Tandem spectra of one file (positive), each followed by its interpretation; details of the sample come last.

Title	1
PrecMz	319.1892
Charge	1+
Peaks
{81.0695, 2}
{95.0851, 2}
{125.0957, 4} "C8H13O+"
{145.1007, 2}
{147.1165, 2}
{149.0596, 2}
{149.0958, 3} "C10H13O+"
{153.0907, 1}
{163.1114, 2}
{191.1062, 4} "C12H15O2+"
{193.1219, 3} "C12H17O2+"
{197.1322, 2}
{211.1476, 12} "C16H19+"
{213.1633, 2}
{217.1218, 2}
{217.1941, 2}
{227.1789, 15} "C17H23+ (C2H4O4 lost)"
{229.1582, 4} "C16H21O+ (C3H6O3 lost)"
{233.1165, 2}
{237.1632, 8} "C18H21+ (CH6O4 lost)"
{243.1380, 1}
{245.1895, 18} "C17H25O+ (C2H2O3 lost)"
{255.1738, 51} "C18H23O+ (CH2O2 + H2O lost)"
{256.1773, 4}
{257.1533, 3} "C17H21O2+ (C2H6O2 lost)"
{257.1891, 3} "C18H25O+ (CH2O3 lost)"
{259.0857, 2}
{273.1842, 67} "C18H25O2+ (CH2O2 lost)"
{274.1877, 5}
{275.1635, 5} "C17H23O3+ (C2H4O lost)"
{283.1685, 5} "C19H23O2+ (2 H2O lost)"
{291.1948, 27} "C18H27O3+ (CO lost)"
{292.1977, 2}
{301.1790, 17} "C19H25O3+ (H2O lost)"
{302.1824, 1}
{319.1893, 100} "C19H27O4+ (precursor)"
Assignment: Composition C19H27O4+; not identified further. (p = 1.00). Retention time: 445 s.

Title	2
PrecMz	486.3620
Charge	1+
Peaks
{57.0701, 7} "C4H9+"
{59.0494, 88} "C3H7O+"
{73.0644, 6} "C4H9O+"
{87.0436, 10} "C4H7O2+"
{87.0799, 8} "C5H11O+"
{89.0592, 86} "C4H9O2+"
{90.0624, 5}
{97.1002, 4} "C7H13+"
{101.0955, 5} "C6H13O+"
{103.0748, 70} "C5H11O2+"
{107.0694, 10} "C4H11O3+"
{115.1113, 44} "C7H15O+"
{116.1142, 4}
{117.0902, 9} "C6H13O2+"
{129.0898, 7} "C7H13O2+"
{131.0693, 4} "C6H11O3+"
{131.1061, 28} "C7H15O2+"
{133.0854, 100} "C6H13O3+"
{134.0883, 5}
{145.1211, 4} "C8H17O2+"
{147.1010, 18} "C7H15O3+"
{159.1373, 78} "C9H19O2+"
{160.1406, 7}
{177.1105, 7} "C8H17O4+"
{189.1469, 4} "C10H21O3+"
{191.1269, 15} "C9H19O4+"
{209.1373, 10} "C9H21O5+"
Assignment: C23H52NO9+; most likely C23H48O9 as [M+NH4]+. No structure assigned. (p = 0.94). Retention time: 448 s.

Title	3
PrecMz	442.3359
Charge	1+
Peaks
{57.0705, 5} "C4H9+"
{59.0467, 18}
{59.0497, 69} "C3H7O+"
{73.0649, 5} "C4H9O+"
{85.0645, 2}
{87.0439, 5} "C4H7O2+"
{87.0800, 6} "C5H11O+"
{89.0592, 68} "C4H9O2+"
{97.1009, 4} "C7H13+"
{101.0594, 4} "C5H9O2+"
{101.0955, 6} "C6H13O+"
{103.0748, 84} "C5H11O2+"
{107.0702, 5} "C4H11O3+"
{115.1112, 48} "C7H15O+"
{117.0904, 8} "C6H13O2+"
{121.0854, 3}
{129.0908, 6} "C7H13O2+"
{130.0859, 3}
{131.0698, 2}
{131.1062, 16} "C7H15O2+"
{133.0854, 38} "C6H13O3+"
{145.1219, 9} "C8H17O2+"
{147.1009, 11} "C7H15O3+"
{149.1170, 3}
{151.0950, 2}
{159.1374, 100} "C9H19O2+"
{161.1168, 4} "C8H17O3+"
{173.1165, 3}
{175.1328, 3}
{177.1114, 29} "C8H17O4+"
{189.1480, 2}
{191.1276, 6} "C9H19O4+"
{203.1643, 3}
{209.1379, 3}
{235.1537, 10} "C11H23O5+"
{431.9954, 5}
Assignment: C21H48NO8+; most likely C21H44O8 as [M+NH4]+. No structure assigned. (p = 0.95). Retention time: 449 s.

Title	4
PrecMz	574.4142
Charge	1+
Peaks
{57.0696, 6} "C4H9+"
{59.0488, 85} "C3H7O+"
{60.0521, 4}
{73.0644, 7} "C4H9O+"
{85.0643, 3}
{87.0436, 11} "C4H7O2+"
{87.0801, 4}
{89.0593, 100} "C4H9O2+"
{90.0625, 4}
{101.0592, 5} "C5H9O2+"
{101.0956, 6} "C6H13O+"
{103.0749, 68} "C5H11O2+"
{104.0782, 4}
{107.0699, 8} "C4H11O3+"
{115.1113, 37} "C7H15O+"
{116.1144, 4}
{117.0905, 13} "C6H13O2+"
{121.0858, 3}
{129.0905, 9} "C7H13O2+"
{130.0858, 3}
{131.0702, 5} "C6H11O3+"
{131.1063, 11} "C7H15O2+"
{133.0855, 100} "C6H13O3+"
{134.0888, 6}
{145.1218, 5} "C8H17O2+"
{147.1011, 8} "C7H15O3+"
{151.0964, 3}
{159.1375, 66} "C9H19O2+"
{160.1407, 6}
{161.1178, 3}
{173.1170, 4}
{175.0958, 4}
{177.1115, 26} "C8H17O4+"
{191.1273, 7} "C9H19O4+"
{221.1397, 3}
{235.1534, 5} "C11H23O5+"
Assignment: C27H60NO11+; most likely C27H56O11 as [M+NH4]+. No structure assigned. (p = 0.95). Retention time: 452 s.

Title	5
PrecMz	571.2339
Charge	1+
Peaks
{62.9605, 1}
{82.8796, 2}
{97.0647, 3} "C6H9O+"
{106.1388, 2}
{110.0961, 2}
{139.0755, 3} "C8H11O2+"
{152.8488, 2}
{189.9139, 2}
{195.0617, 16} "C8H12NaO4+"
{209.0770, 11} "C9H14NaO4+"
{213.0730, 6} "C8H14NaO5+"
{215.1075, 2}
{227.0884, 16} "C9H16NaO5+"
{237.0756, 2}
{281.0984, 59} "C12H18NaO6+"
{295.1140, 43} "C13H20NaO6+"
{297.9056, 2}
{299.1087, 19} "C12H20NaO7+"
{312.0522, 2}
{313.1243, 61} "C13H22NaO7+"
{350.2692, 2}
{367.1348, 60} "C16H24NaO8+"
{372.6727, 2}
{381.1504, 44} "C17H26NaO8+"
{385.1448, 8} "C16H26NaO9+"
{399.1612, 44} "C17H28NaO9+"
{467.1867, 53} "C21H32NaO10+"
{485.1973, 39} "C21H34NaO11+ (C4H6O2 lost)"
{571.2309, 100} "C25H40NaO13+ (precursor)"
Assignment: C25H40NaO13+; most likely C25H40O13 as [M+Na]+. No structure assigned. (p = 0.97). Retention time: 454 s.
Ranked candidates for C25H40O13 [M+Na]+: COC(=O)CC(C)OC(=O)CC(C)OC(=O)CC(C)OC(=O)CC(C)OC(=O)CC(C)OC(=O)CC(C)O (in silico) (8%) | CCC(O)C(=O)OC(CC)C(=O)OC(CC)C(=O)OC(CC)C(=O)OC(CC)C(=O)OC(CC)C(=O)OC (5%) | something else (87%)

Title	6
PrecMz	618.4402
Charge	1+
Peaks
{57.0702, 5} "C4H9+"
{59.0465, 8}
{59.0495, 60} "C3H7O+"
{73.0281, 2}
{73.0644, 7} "C4H9O+"
{85.0643, 4} "C5H9O+"
{87.0435, 13} "C4H7O2+"
{87.0799, 6} "C5H11O+"
{89.0591, 95} "C4H9O2+"
{101.0588, 10} "C5H9O2+"
{101.0956, 5} "C6H13O+"
{103.0748, 72} "C5H11O2+"
{107.0696, 8} "C4H11O3+"
{115.1111, 27} "C7H15O+"
{117.0904, 11} "C6H13O2+"
{127.0751, 3}
{129.0903, 7} "C7H13O2+"
{131.0693, 6} "C6H11O3+"
{131.1061, 11} "C7H15O2+"
{133.0853, 100} "C6H13O3+"
{145.1217, 4} "C8H17O2+"
{147.1004, 5} "C7H15O3+"
{149.1164, 2}
{151.0961, 2}
{159.1373, 74} "C9H19O2+"
{161.1164, 3}
{173.1160, 4} "C9H17O3+"
{175.0961, 2}
{175.1319, 5} "C9H19O3+"
{177.1114, 20} "C8H17O4+"
{191.1266, 7} "C9H19O4+"
{235.1520, 4}
{278.9035, 2}
{478.7560, 3}
{531.1816, 2}
Assignment: C29H64NO12+; most likely C29H60O12 as [M+NH4]+. No structure assigned. Class: Organooxygen compounds. (p = 0.94). Retention time: 456 s.

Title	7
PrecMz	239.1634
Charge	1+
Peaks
{57.0704, 2} "C4H9+"
{85.0643, 13} "C5H9O+"
{109.0644, 5} "C7H9O+"
{109.1008, 3} "C8H13+"
{119.0851, 2} "C9H11+"
{133.1011, 2} "C10H13+"
{137.0955, 18} "C9H13O+"
{147.0431, 3}
{153.0906, 3} "C9H13O2+ (C5H10O lost)"
{155.0854, 2} "C12H11+ (C2H12O3 lost)"
{155.1063, 2} "C9H15O2+ (C5H8O lost)"
{161.1320, 2} "C12H17+ (C2H6O3 lost)"
{169.1008, 3} "C13H13+ (CH10O3 lost)"
{175.1476, 3} "C13H19+ (CH2O2 + H2O lost)"
{179.1060, 7} "C11H15O2+ (C3H8O lost)"
{183.0802, 4}
{183.1155, 4}
{193.1011, 3}
{193.1218, 19} "C12H17O2+ (C2H6O lost)"
{193.1583, 3} "C13H21O+ (CH2O2 lost)"
{195.1161, 4}
{197.0956, 12}
{197.1315, 8}
{203.1429, 5} "C14H19O+ (2 H2O lost)"
{210.0672, 2}
{211.0746, 12}
{211.1111, 24}
{211.1481, 2}
{221.0589, 3}
{221.0799, 2}
{221.0976, 9}
{221.1323, 4}
{221.1524, 31} "C14H21O2+ (H2O lost)"
{224.0822, 9}
{239.1637, 100} "C14H23O3+ (precursor)"
Assignment: Composition C14H23O3+; not identified further. This ion alone may not settle the call. (p = 0.98). Retention time: 475 s.

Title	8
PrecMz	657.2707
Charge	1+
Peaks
{195.0620, 19} "C8H12NaO4+"
{209.0776, 13} "C9H14NaO4+"
{213.0725, 18} "C8H14NaO5+"
{281.0984, 52} "C12H18NaO6+"
{282.1017, 7}
{295.1140, 71} "C13H20NaO6+"
{296.1174, 10}
{299.1089, 40} "C12H20NaO7+"
{300.1122, 6}
{313.1246, 12} "C13H22NaO7+"
{367.1349, 34} "C16H24NaO8+"
{368.1380, 6}
{381.1504, 100} "C17H26NaO8+"
{382.1537, 18}
{385.1453, 51} "C16H26NaO9+"
{386.1488, 9}
{399.1609, 29} "C17H28NaO9+"
{400.1646, 6}
{453.1712, 4}
{467.1868, 68} "C21H32NaO10+"
{468.1901, 17}
{471.1815, 18} "C20H32NaO11+"
{472.1851, 4}
{485.1972, 26} "C21H34NaO11+"
{486.2003, 6}
{553.2233, 29} "C25H38NaO12+"
{554.2268, 8}
{557.2174, 5} "C24H38NaO13+"
{571.2336, 16} "C25H40NaO13+ (C4H6O2 lost)"
{572.2377, 5}
{657.2698, 59} "C29H46NaO15+ (precursor)"
Assignment: C29H46NaO15+; most likely C29H46O15 as [M+Na]+. No structure assigned. Class: Carboxylic acids and derivatives. (p = 0.96). Retention time: 486 s.
Ranked candidates for C29H46O15 [M+Na]+: COC(=O)CC(C)OC(=O)CC(C)OC(=O)CC(C)OC(=O)CC(C)OC(=O)CC(C)OC(=O)CC(C)OC(=O)CC(C)O (in silico) (18%) | something else (82%)

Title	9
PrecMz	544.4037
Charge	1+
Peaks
{57.0704, 4} "C4H9+"
{59.0467, 17}
{59.0496, 58} "C3H7O+"
{69.0696, 3}
{85.0644, 3}
{87.0440, 7} "C4H7O2+"
{87.0803, 6} "C5H11O+"
{89.0591, 58} "C4H9O2+"
{101.0593, 6} "C5H9O2+"
{101.0958, 5} "C6H13O+"
{103.0747, 84} "C5H11O2+"
{107.0698, 6} "C4H11O3+"
{115.1112, 39} "C7H15O+"
{117.0905, 8} "C6H13O2+"
{129.0906, 5} "C7H13O2+"
{131.0694, 3}
{131.1061, 13} "C7H15O2+"
{133.0854, 62} "C6H13O3+"
{145.1218, 6} "C8H17O2+"
{147.1008, 12} "C7H15O3+"
{149.9887, 3}
{151.0951, 4}
{159.1373, 100} "C9H19O2+"
{165.9244, 3}
{173.1532, 5} "C10H21O2+"
{175.1318, 4} "C9H19O3+"
{177.1113, 11} "C8H17O4+"
{191.1270, 8} "C9H19O4+"
{193.9160, 3}
{203.1636, 3}
{259.9960, 3}
{361.9898, 3}
{381.1687, 3}
{394.4602, 3}
{451.2830, 3}
{472.2314, 3}
Assignment: C26H58NO10+; most likely C26H54O10 as [M+NH4]+. No structure assigned. Class: Organooxygen compounds. (p = 0.96). Retention time: 486 s.

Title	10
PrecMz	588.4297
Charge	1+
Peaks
{57.0706, 5}
{58.9813, 3}
{59.0468, 17}
{59.0498, 53} "C3H7O+"
{73.0649, 4} "C4H9O+"
{83.0606, 3}
{87.0441, 9} "C4H7O2+"
{87.0803, 5} "C5H11O+"
{89.0592, 70} "C4H9O2+"
{101.0597, 9} "C5H9O2+"
{103.0749, 81} "C5H11O2+"
{110.8407, 3}
{115.1111, 27} "C7H15O+"
{117.0909, 10} "C6H13O2+"
{129.0906, 6} "C7H13O2+"
{131.0701, 6} "C6H11O3+"
{131.1062, 15} "C7H15O2+"
{133.0855, 58} "C6H13O3+"
{145.1216, 7} "C8H17O2+"
{147.1010, 15} "C7H15O3+"
{159.1373, 100} "C9H19O2+"
{177.1113, 17} "C8H17O4+"
{188.8145, 4}
{191.1269, 5} "C9H19O4+"
{243.1486, 3}
{268.1730, 3}
{277.2171, 3}
{282.2341, 3}
{313.7845, 3}
{369.1711, 3}
{381.8731, 3}
{425.6534, 3}
{435.2238, 3}
{469.3097, 6}
{539.5098, 3}
Assignment: C28H62NO11+; most likely C28H58O11 as [M+NH4]+. No structure assigned. (p = 0.93). Retention time: 487 s.
Ranked candidates for C28H58O11 [M+NH4]+: CCC(C)COCCOCCOCCOCCOCCOCCOCCOCCOCCOCCOC(C)C (10%) | CCCCOCCOCCOCCOCCOCCOCCOCCOCCOCCOCCOCCCC (5%) | something else (85%)

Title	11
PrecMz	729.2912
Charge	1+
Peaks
{195.0620, 21} "C8H12NaO4+"
{196.0650, 3}
{213.0724, 9} "C8H14NaO5+"
{281.0983, 86} "C12H18NaO6+"
{282.1016, 21}
{283.1032, 2}
{299.1089, 27} "C12H20NaO7+"
{300.1121, 7}
{367.1346, 100} "C16H24NaO8+"
{368.1380, 35}
{369.1400, 3}
{385.1451, 52} "C16H26NaO9+"
{386.1486, 16}
{453.1710, 68} "C20H30NaO10+"
{454.1744, 32}
{455.1773, 4}
{471.1814, 37} "C20H32NaO11+"
{472.1850, 17}
{473.1877, 2}
{539.2075, 32} "C24H36NaO12+"
{540.2107, 19}
{541.2129, 2}
{557.2173, 17} "C24H38NaO13+"
{558.2213, 10}
{625.2446, 9}
{626.2473, 8}
{643.2542, 8} "C28H44NaO15+ (C4H6O2 lost)"
{644.2566, 5}
{729.2899, 21} "C32H50NaO17+ (precursor)"
Assignment: C32H50NaO17+; most likely C32H50O17 as [M+Na]+. No structure assigned. (p = 0.98). Retention time: 493 s.
Ranked candidates for C32H50O17 [M+Na]+: CC(O)CC(=O)OC(C)CC(=O)OC(C)CC(=O)OC(C)CC(=O)OC(C)CC(=O)OC(C)CC(=O)OC(C)CC(=O)OC(C)CC(=O)O (in silico) (23%) | something else (77%)

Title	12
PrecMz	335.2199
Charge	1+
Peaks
{99.0434, 6} "C5H7O2+"
{109.1004, 3} "C8H13+"
{133.1004, 15} "C10H13+"
{135.1161, 2} "C10H15+"
{137.0954, 2} "C9H13O+"
{145.1004, 2} "C11H13+"
{151.1109, 10} "C10H15O+"
{157.1219, 2} "C9H17O2+"
{159.1162, 2} "C12H15+"
{161.1318, 3} "C12H17+"
{163.1114, 2} "C11H15O+"
{173.1317, 3} "C13H17+"
{175.1474, 5} "C13H19+"
{179.1058, 35} "C11H15O2+"
{187.1468, 3} "C14H19+"
{197.1315, 3}
{199.1470, 3} "C15H19+"
{201.1628, 7} "C15H21+"
{205.1216, 2} "C13H17O2+"
{207.1376, 3} "C13H19O2+"
{233.1518, 2} "C15H21O2+"
{235.1311, 3} "C14H19O3+"
{241.1931, 2} "C18H25+ (C2H6O4 lost)"
{243.2094, 11} "C18H27+ (C2H4O4 lost)"
{253.1939, 6} "C19H25+ (CH6O4 lost)"
{271.2043, 29} "C19H27O+ (CH2O2 + H2O lost)"
{289.1190, 2}
{289.2148, 34} "C19H29O2+ (CH2O2 lost)"
{289.2490, 2}
{299.1998, 3} "C20H27O2+ (2 H2O lost)"
{307.0961, 2}
{307.1318, 3}
{317.1157, 3}
{317.2101, 19} "C20H29O3+ (H2O lost)"
{317.2458, 8}
{335.2198, 100} "C20H31O4+ (precursor)"
Assignment: Composition C20H31O4+; not identified further. (p = 1.00). Retention time: 495 s.

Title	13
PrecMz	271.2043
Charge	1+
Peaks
{109.1004, 1} "C8H13+"
{131.0849, 1} "C10H11+"
{135.0430, 1}
{143.0847, 1} "C11H11+"
{145.1006, 2} "C11H13+"
{147.1159, 1} "C11H15+"
{155.0848, 3} "C12H11+"
{157.1005, 3} "C12H13+"
{159.1158, 2} "C12H15+"
{169.1000, 2} "C13H13+"
{171.1159, 3} "C13H15+"
{173.1315, 10} "C13H17+ (C6H10O lost)"
{183.1160, 3} "C14H15+ (C5H12O lost)"
{185.1316, 22} "C14H17+ (C5H10O lost)"
{187.1471, 6} "C14H19+ (C5H8O lost)"
{197.1315, 16} "C15H17+ (C4H10O lost)"
{199.1471, 20} "C15H19+ (C4H8O lost)"
{201.1264, 2} "C14H17O+ (C5H10 lost)"
{201.1624, 2} "C15H21+ (C4H6O lost)"
{211.1106, 1}
{211.1471, 8} "C16H19+ (C3H8O lost)"
{213.1627, 10} "C16H21+ (C3H6O lost)"
{215.1054, 2}
{215.1417, 6} "C15H19O+ (C4H8 lost)"
{225.1626, 2} "C17H21+ (C2H6O lost)"
{227.1780, 2} "C17H23+ (C2H4O lost)"
{229.0851, 1}
{229.1213, 2}
{229.1575, 2} "C16H21O+ (C3H6 lost)"
{241.1938, 7} "C18H25+ (CH2O lost)"
{243.0993, 2}
{243.2094, 4} "C18H27+ (CO lost)"
{253.1222, 2}
{253.1589, 2}
{253.1937, 16} "C19H25+ (H2O lost)"
{271.2042, 100} "C19H27O+ (precursor)"
Assignment: Composition C19H27O+; not identified further. (p = 1.00). Retention time: 496 s.

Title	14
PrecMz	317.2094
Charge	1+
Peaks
{125.0956, 2} "C8H13O+"
{137.0595, 2} "C8H9O2+"
{151.0383, 3} "C8H7O3+"
{151.0747, 2} "C9H11O2+"
{163.1101, 2} "C11H15O+"
{165.0540, 4} "C9H9O3+"
{175.0740, 4} "C11H11O2+"
{177.0902, 5} "C11H13O2+"
{179.0687, 2} "C10H11O3+"
{193.0850, 6} "C11H13O3+"
{193.1202, 2}
{201.1627, 2} "C15H21+"
{211.1471, 2} "C16H19+"
{215.0694, 7}
{215.1416, 2} "C15H19O+"
{225.0901, 14}
{229.0847, 4}
{229.1208, 2} "C15H17O2+ (C5H12O lost)"
{229.1578, 3} "C16H21O+ (C4H8O2 lost)"
{243.2092, 2} "C18H27+ (C2H2O3 lost)"
{247.0943, 3}
{253.1939, 5} "C19H25+ (CH2O2 + H2O lost)"
{257.0806, 2}
{257.1160, 13}
{257.1530, 3} "C17H21O2+ (C3H8O lost)"
{257.1879, 3}
{271.1678, 2} "C18H23O2+ (C2H6O lost)"
{271.2044, 34} "C19H27O+ (CH2O2 lost)"
{274.1185, 2}
{275.1631, 2} "C17H23O3+ (C3H6 lost)"
{285.1123, 4}
{289.1445, 3}
{299.1327, 3}
{299.1645, 3}
{299.2007, 10}
{317.2107, 100} "C20H29O3+ (precursor)"
Assignment: Composition C20H29O3+; not identified further. (p = 1.00). Retention time: 496 s.

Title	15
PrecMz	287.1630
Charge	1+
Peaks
{159.0799, 100} "C11H11O+"
{160.0831, 6}
{171.0799, 6} "C12H11O+"
{185.0954, 5} "C13H13O+"
{223.1474, 2}
{241.1579, 16} "C17H21O+ (CH2O2 lost)"
{287.1632, 76} "C18H23O3+ (precursor)"
Assignment: Composition C18H23O3+; not identified further. Class: Prenol lipids. (p = 1.00). Retention time: 505 s.

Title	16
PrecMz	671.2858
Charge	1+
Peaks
{195.0619, 16} "C8H12NaO4+"
{209.0774, 26} "C9H14NaO4+"
{213.0723, 13} "C8H14NaO5+"
{223.0932, 5} "C10H16NaO4+"
{227.0879, 9} "C9H16NaO5+"
{281.0983, 28} "C12H18NaO6+"
{295.1139, 99} "C13H20NaO6+"
{296.1172, 14}
{299.1087, 23} "C12H20NaO7+"
{309.1296, 37} "C14H22NaO6+"
{310.1325, 5}
{313.1242, 49} "C13H22NaO7+"
{314.1276, 5}
{327.1389, 5}
{367.1349, 9} "C16H24NaO8+"
{381.1502, 100} "C17H26NaO8+"
{382.1539, 16}
{385.1455, 17} "C16H26NaO9+"
{395.1656, 61} "C18H28NaO8+"
{396.1689, 11}
{399.1606, 62} "C17H28NaO9+"
{400.1636, 11}
{413.1761, 20} "C18H30NaO9+"
{467.1863, 37} "C21H32NaO10+"
{468.1903, 8}
{481.2021, 58} "C22H34NaO10+"
{482.2053, 14}
{485.1969, 27} "C21H34NaO11+"
{486.2005, 7}
{499.2125, 26} "C22H36NaO11+"
{500.2159, 6}
{567.2385, 37} "C26H40NaO12+"
{568.2410, 9}
{571.2332, 7} "C25H40NaO13+"
{585.2488, 17} "C26H42NaO13+ (C4H6O2 lost)"
{671.2842, 63} "C30H48NaO15+ (precursor)"
Assignment: C30H48NaO15+; most likely C30H48O15 as [M+Na]+. No structure assigned. (p = 0.95). Retention time: 505 s.

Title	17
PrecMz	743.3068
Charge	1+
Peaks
{195.0621, 25} "C8H12NaO4+"
{209.0777, 14} "C9H14NaO4+"
{213.0728, 15} "C8H14NaO5+"
{281.0985, 94} "C12H18NaO6+"
{282.1017, 10}
{295.1141, 71} "C13H20NaO6+"
{296.1170, 9}
{299.1091, 34} "C12H20NaO7+"
{313.1246, 24} "C13H22NaO7+"
{367.1349, 90} "C16H24NaO8+"
{368.1386, 14}
{381.1505, 100} "C17H26NaO8+"
{382.1540, 18}
{385.1454, 44} "C16H26NaO9+"
{386.1484, 7}
{399.1611, 54} "C17H28NaO9+"
{400.1641, 9}
{453.1715, 50} "C20H30NaO10+"
{454.1746, 11}
{467.1869, 87} "C21H32NaO10+"
{468.1904, 20}
{471.1820, 27} "C20H32NaO11+"
{472.1842, 6}
{485.1977, 54} "C21H34NaO11+"
{486.2001, 12}
{539.2085, 15}
{540.2128, 5}
{553.2233, 50} "C25H38NaO12+"
{554.2276, 14}
{557.2184, 5} "C24H38NaO13+"
{571.2333, 25} "C25H40NaO13+"
{572.2373, 9}
{639.2599, 22} "C29H44NaO14+"
{640.2619, 6}
{657.2701, 14} "C29H46NaO15+ (C4H6O2 lost)"
{743.3058, 49} "C33H52NaO17+ (precursor)"
Assignment: C33H52NaO17+; most likely C33H52O17 as [M+Na]+. No structure assigned. (p = 0.97). Retention time: 509 s.
Ranked candidates for C33H52O17 [M+Na]+: COC(=O)CC(C)OC(=O)CC(C)OC(=O)CC(C)OC(=O)CC(C)OC(=O)CC(C)OC(=O)CC(C)OC(=O)CC(C)OC(=O)CC(C)O (in silico) (16%) | something else (84%)

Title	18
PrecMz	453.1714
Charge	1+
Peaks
{86.0959, 1}
{95.0843, 1}
{109.0998, 1}
{137.0582, 1}
{151.0374, 1}
{195.0619, 10} "C8H12NaO4+"
{199.1796, 2}
{227.1746, 5}
{268.2618, 2}
{281.0982, 52} "C12H18NaO6+"
{367.1346, 37} "C16H24NaO8+ (C4H6O2 lost)"
{453.1714, 100} "C20H30NaO10+ (precursor)"
Assignment: C20H30NaO10+; most likely C20H30O10 as [M+Na]+. No structure assigned. (p = 0.94). Retention time: 510 s.
Ranked candidates for C20H30O10 [M+Na]+: CC1CC(=O)OC(C)CC(=O)OC(C)CC(=O)OC(C)CC(=O)OC(C)CC(=O)O1 (51%) | CCC1OC(=O)C(CC)OC(=O)C(CC)OC(=O)C(CC)OC(=O)C(CC)OC1=O (4%) | something else (45%)

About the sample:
Source given for the study: environmental samples
Mass spectrometer: LTQ Orbitrap Elite
Study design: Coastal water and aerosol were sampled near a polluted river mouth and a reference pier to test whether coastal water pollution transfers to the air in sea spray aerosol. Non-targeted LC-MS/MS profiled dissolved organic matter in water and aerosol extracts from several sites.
Run details: setting: coastal air; material: aerosol; site: Border Field; method: LC-MS/MS positive mode, LTQ Orbitrap Elite; latitude and longitude as deposited: 32.54 N, 117.12 W
Study: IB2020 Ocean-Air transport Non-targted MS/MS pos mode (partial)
